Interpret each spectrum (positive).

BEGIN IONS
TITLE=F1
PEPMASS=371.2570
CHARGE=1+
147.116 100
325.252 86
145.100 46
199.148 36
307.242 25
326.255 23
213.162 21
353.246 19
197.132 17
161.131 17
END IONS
The ion is C24H35O3+. Likely class: Steroids and steroid derivatives. Elutes at 5.7 min.
Assigned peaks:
353.246 = C24H33O2+ (H2O lost)
325.252 = C23H33O+ (CH2O2 lost)
307.242 = C23H31+ (CH2O2 + H2O lost)
213.162 = C16H21+
199.148 = C15H19+
197.132 = C15H17+
161.131 = C12H17+
147.116 = C11H15+
145.100 = C11H13+

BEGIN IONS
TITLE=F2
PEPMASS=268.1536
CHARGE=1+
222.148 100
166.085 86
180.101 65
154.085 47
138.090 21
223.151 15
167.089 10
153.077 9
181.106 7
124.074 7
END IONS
Likely formula C14H21NO4 ([M+H]+, ion C14H22NO4+). Likely class: Carboxylic acids and derivatives. Elutes at 4.9 min.
Assigned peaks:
222.148 = C13H20NO2+ (CH2O2 lost)
180.101 = C10H14NO2+ (C4H8O2 lost)
166.085 = C9H12NO2+
154.085 = C8H12NO2+
138.090 = C8H12NO+
124.074 = C7H10NO+

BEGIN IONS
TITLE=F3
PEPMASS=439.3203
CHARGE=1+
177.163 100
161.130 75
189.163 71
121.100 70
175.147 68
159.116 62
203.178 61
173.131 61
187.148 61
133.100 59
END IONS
The ion is C29H43O3+. Elutes at 6.5 min.
Assigned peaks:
203.178 = C15H23+
189.163 = C14H21+
187.148 = C14H19+
177.163 = C13H21+
175.147 = C13H19+
173.131 = C13H17+
159.116 = C12H15+
133.100 = C10H13+
121.100 = C9H13+

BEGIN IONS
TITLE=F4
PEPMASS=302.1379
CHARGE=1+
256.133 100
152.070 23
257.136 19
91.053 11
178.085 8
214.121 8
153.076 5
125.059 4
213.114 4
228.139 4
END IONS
Likely formula C17H19NO4 ([M+H]+, ion C17H20NO4+). Elutes at 5.0 min.
Assigned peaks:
256.133 = C16H18NO2+ (CH2O2 lost)
214.121 = C14H16NO+ (C3H4O3 lost)
178.085 = C10H12NO2+
152.070 = C8H10NO2+
125.059 = C7H9O2+
91.053 = C7H7+

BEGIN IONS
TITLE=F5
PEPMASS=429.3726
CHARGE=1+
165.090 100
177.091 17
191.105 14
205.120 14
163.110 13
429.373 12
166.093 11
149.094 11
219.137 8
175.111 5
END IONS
The ion is C29H49O2+. Likely class: Prenol lipids. Elutes at 10.6 min.
Assigned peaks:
429.373 = C29H49O2+ (precursor)
219.137 = C14H19O2+
205.120 = C13H17O2+
191.105 = C12H15O2+
175.111 = C12H15O+
165.090 = C10H13O2+
149.094 = C10H13O+
Candidates, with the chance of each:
Cc1c(C)c2c(c(C)c1O)C=CC(C)(CCCC(C)CCCC(C)CCCC(C)C)O2 as [M+H]+, p=0.12
Tocopherylquinone, CC1=C(C)C(=O)C(CCC(C)(O)CCCC(C)CCCC(C)CCCC(C)C)=C(C)C1=O as [M+H-H2O]+, p=0.09
Cc1c(C)c2c(c(C)c1O)CCC(C)(CCCC(C)CCCC(C)CCCC(C)(C)O)O2 as [M+H-H2O]+, p=0.04
13-hydroxy-alpha-tocopherol, Cc1c(C)c2c(c(C)c1O)CCC(C)(CCCC(C)CCCC(C)CCCC(C)CO)O2 as [M+H-H2O]+, p=0.03
something else, p=0.72

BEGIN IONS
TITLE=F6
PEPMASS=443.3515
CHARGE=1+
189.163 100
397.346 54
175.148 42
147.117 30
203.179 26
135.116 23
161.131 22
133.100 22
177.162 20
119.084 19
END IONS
The ion is C29H47O3+. Elutes at 7.7 min.
Assigned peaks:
397.346 = C28H45O+ (CH2O2 lost)
203.179 = C15H23+
189.163 = C14H21+
177.162 = C13H21+
161.131 = C12H17+
147.117 = C11H15+
135.116 = C10H15+
133.100 = C10H13+
119.084 = C9H11+
Candidates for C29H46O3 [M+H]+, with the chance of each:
CC(=O)C1CCC2(C=O)CCC3(C)C(CCC4C5(C)CCC(O)C(C)(C)C5CCC43C)C12, p=0.19
C=C(C)C1CCC2(C(=O)O)CCC3C(CCC4C3(C)CCC3C(C)(C)C(O)CCC34C)C12, p=0.08
something else, p=0.73

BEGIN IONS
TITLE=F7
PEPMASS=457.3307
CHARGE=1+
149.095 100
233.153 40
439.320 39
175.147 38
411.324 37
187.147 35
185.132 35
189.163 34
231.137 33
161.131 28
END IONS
The ion is C29H45O4+. Elutes at 6.3 min.
Assigned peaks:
439.320 = C29H43O3+ (H2O lost)
411.324 = C28H43O2+ (CH2O2 lost)
233.153 = C15H21O2+
231.137 = C15H19O2+
189.163 = C14H21+
187.147 = C14H19+
185.132 = C14H17+
175.147 = C13H19+
161.131 = C12H17+
149.095 = C10H13O+
Candidates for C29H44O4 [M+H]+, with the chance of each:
30-Norhederagenin, C=C1CCC2(C(=O)O)CCC3(C)C(=CCC4C5(C)CCC(O)C(C)(CO)C5CCC43C)C2C1, p=0.12
CC1=C2C3=CCC4C5(C)CC(O)C(O)C(C)C5CCC4(C)C3(C)CCC2(C(=O)O)CCC1C, p=0.05
something else, p=0.83

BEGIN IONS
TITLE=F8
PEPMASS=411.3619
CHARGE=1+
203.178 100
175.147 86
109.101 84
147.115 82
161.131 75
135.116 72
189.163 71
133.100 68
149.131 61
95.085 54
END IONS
Likely formula C29H46O ([M+H]+, ion C29H47O+). Likely class: Prenol lipids. Elutes at 8.1 min.
Assigned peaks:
203.178 = C15H23+
189.163 = C14H21+
175.147 = C13H19+
161.131 = C12H17+
149.131 = C11H17+
147.115 = C11H15+
135.116 = C10H15+
133.100 = C10H13+
109.101 = C8H13+
95.085 = C7H11+
Candidates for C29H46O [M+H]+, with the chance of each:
CC1(C)CCC2CCC3(C)C(=CCC4C5(C)CCC(=O)C(C)(C)C5CCC43C)C2C1, p=0.29
CC1CCC2(C)CCC3(C)C(=CCC4C5(C)CCC(=O)C(C)C5CCC43C)C2C1C, p=0.03
something else, p=0.68

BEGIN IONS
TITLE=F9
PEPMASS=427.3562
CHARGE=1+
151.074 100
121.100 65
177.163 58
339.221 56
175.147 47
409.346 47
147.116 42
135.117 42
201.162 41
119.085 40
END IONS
The ion is C29H47O2+. Elutes at 7.1 min.
Assigned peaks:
409.346 = C29H45O+ (H2O lost)
201.162 = C15H21+
177.163 = C13H21+
175.147 = C13H19+
151.074 = C9H11O2+
147.116 = C11H15+
135.117 = C10H15+
121.100 = C9H13+
119.085 = C9H11+

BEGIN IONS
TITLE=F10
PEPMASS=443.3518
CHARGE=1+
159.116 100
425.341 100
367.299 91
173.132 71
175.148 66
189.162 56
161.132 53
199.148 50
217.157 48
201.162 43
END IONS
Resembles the [M+H]+ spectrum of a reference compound (C=C(C)C1CCC2(C(=O)O)CCC3(C)C(CCC4C5(C)CCC(=O)C(C)(C)C5C(O)CC43C)C12, m/z 471.3469); the precursor differs by -CO. Ion C29H47O3+, neutral C29H46O3. Treat the relationship as a lead only. Elutes at 6.6 min.
Assigned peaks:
425.341 = C29H45O2+ (H2O lost)
217.157 = C15H21O+
201.162 = C15H21+
199.148 = C15H19+
189.162 = C14H21+
175.148 = C13H19+
173.132 = C13H17+
161.132 = C12H17+
159.116 = C12H15+

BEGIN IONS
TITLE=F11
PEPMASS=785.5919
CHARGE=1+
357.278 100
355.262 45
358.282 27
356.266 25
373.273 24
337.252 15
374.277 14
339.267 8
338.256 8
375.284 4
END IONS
The ion is C48H81O8+. Likely class: Steroids and steroid derivatives. Elutes at 6.0 min.
Assigned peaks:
373.273 = C24H37O3+
357.278 = C24H37O2+
355.262 = C24H35O2+
339.267 = C24H35O+
337.252 = C24H33O+
Candidates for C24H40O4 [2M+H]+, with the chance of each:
Deoxycholic acid, CC(CCC(=O)O)C1CCC2C3CCC4CC(O)CCC4(C)C3CC(O)C12C, p=0.30
ChenoDeoxyCholic acid, CC(CCC(=O)O)C1CCC2C3C(O)CC4CC(O)CCC4(C)C3CCC12C, p=0.13
Hyodeoxycholic acid, CC(CCC(=O)O)C1CCC2C3CC(O)C4CC(O)CCC4(C)C3CCC12C, p=0.05
CC(CCC(=O)O)C1CCC2C3CCC4CC(O)CCC4(C)C3C(O)CC12C, p=0.04
1beta,3alpha-Dihydroxy-5beta-cholan-24-oic Acid, CC(CCC(=O)O)C1CCC2C3CCC4CC(O)CC(O)C4(C)C3CCC12C, p=0.03
something else, p=0.45

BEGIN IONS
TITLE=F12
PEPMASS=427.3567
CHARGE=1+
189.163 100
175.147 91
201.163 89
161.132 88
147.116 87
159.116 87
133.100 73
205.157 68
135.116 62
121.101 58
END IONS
The ion is C29H47O2+. Elutes at 6.6 min.
Assigned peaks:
205.157 = C14H21O+
201.163 = C15H21+
189.163 = C14H21+
175.147 = C13H19+
161.132 = C12H17+
159.116 = C12H15+
147.116 = C11H15+
135.116 = C10H15+
133.100 = C10H13+
121.101 = C9H13+

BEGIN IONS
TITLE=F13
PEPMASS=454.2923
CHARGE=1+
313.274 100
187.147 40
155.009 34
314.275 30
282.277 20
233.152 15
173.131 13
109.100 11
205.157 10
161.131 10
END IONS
Lipid: LPE 16:0 (C21H44NO7P, [M+H]+). The spectrum gives chain length, not branching or attachment site. Elutes at 6.4 min.
Assigned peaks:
282.277 = C18H36NO+
233.152 = C15H21O2+
205.157 = C14H21O+
187.147 = C14H19+
173.131 = C13H17+
161.131 = C12H17+
155.009 = C3H8O5P+
109.100 = C8H13+

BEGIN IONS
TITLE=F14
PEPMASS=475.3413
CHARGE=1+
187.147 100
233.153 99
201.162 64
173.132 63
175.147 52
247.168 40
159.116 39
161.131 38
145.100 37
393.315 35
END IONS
Likely formula C29H46O5 ([M+H]+, ion C29H47O5+). Likely class: Prenol lipids. Elutes at 5.2 min.
Assigned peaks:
393.315 = C28H41O+ (CH6O4 lost)
247.168 = C16H23O2+
233.153 = C15H21O2+
201.162 = C15H21+
187.147 = C14H19+
175.147 = C13H19+
173.132 = C13H17+
161.131 = C12H17+
159.116 = C12H15+
145.100 = C11H13+

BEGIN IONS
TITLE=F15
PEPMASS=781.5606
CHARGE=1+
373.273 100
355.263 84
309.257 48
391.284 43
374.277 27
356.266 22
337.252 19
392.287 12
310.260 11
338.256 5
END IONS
The ion is C48H77O8+. Elutes at 5.7 min.
Assigned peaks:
391.284 = C24H39O4+
373.273 = C24H37O3+
355.263 = C24H35O2+
337.252 = C24H33O+
309.257 = C23H33+

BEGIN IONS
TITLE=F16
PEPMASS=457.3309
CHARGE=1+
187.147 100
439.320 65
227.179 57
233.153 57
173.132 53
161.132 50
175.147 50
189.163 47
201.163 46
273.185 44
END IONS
Level 3: related to the [M+H-2H2O]+ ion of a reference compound, CC(CCC(=O)O)C1CCC2C3C(O)C(C)C4CC(O)CCC4(C)C3CC(O)C12C, with +C4H6O (+70.0419 Da). Ion formula C29H45O4+. The scaffold is a hypothesis. Elutes at 5.2 min.
Assigned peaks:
439.320 = C29H43O3+ (H2O lost)
227.179 = C17H23+
201.163 = C15H21+
189.163 = C14H21+
187.147 = C14H19+
175.147 = C13H19+
173.132 = C13H17+
161.132 = C12H17+

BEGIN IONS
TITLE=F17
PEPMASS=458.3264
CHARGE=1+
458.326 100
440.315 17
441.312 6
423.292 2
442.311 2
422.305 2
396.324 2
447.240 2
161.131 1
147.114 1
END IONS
The ion is C28H44NO4+. Elutes at 6.0 min.
Assigned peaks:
458.326 = C28H44NO4+ (precursor)
440.315 = C28H42NO3+ (H2O lost)
422.305 = C28H40NO2+ (2 H2O lost)
396.324 = C27H42NO+ (CH2O3 lost)
161.131 = C12H17+

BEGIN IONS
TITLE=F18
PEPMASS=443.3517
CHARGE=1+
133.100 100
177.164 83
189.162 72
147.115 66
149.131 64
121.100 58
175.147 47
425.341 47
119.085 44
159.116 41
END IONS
The ion is C29H47O3+. Elutes at 5.9 min.
Assigned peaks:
189.162 = C14H21+
175.147 = C13H19+
159.116 = C12H15+
149.131 = C11H17+
147.115 = C11H15+
133.100 = C10H13+
121.100 = C9H13+
119.085 = C9H11+

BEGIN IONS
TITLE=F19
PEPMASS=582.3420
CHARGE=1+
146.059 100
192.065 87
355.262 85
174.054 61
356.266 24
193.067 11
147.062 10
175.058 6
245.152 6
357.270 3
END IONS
Ion C31H52NO7S+; neutral C31H51NO7S, RDBE 7; structure open. Elutes at 6.1 min.
Assigned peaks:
245.152 = C16H21O2+
192.065 = C10H10NO3+
174.054 = C10H8NO2+
146.059 = C9H8NO+

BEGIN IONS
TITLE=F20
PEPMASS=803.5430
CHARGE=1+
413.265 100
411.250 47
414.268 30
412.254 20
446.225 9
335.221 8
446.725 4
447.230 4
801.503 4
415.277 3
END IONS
The ion is C48H76NaO8+. Elutes at 5.7 min.
Assigned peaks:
335.221 = C20H31O4+

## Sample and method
Species: Mus musculus
MS platform: maXis
Study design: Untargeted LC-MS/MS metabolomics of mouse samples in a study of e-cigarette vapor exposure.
Preparation in this study: Standard methanol extraction; Bruker maXis Impact, C18 reversed-phase UHPLC, positive-mode LC-MS/MS, 12 min gradient, 5 uL injection.
This injection: extract: methanol; method: C18 reversed-phase UHPLC, positive mode, maXis Impact
Study: SEED - - E-cig
MassIVE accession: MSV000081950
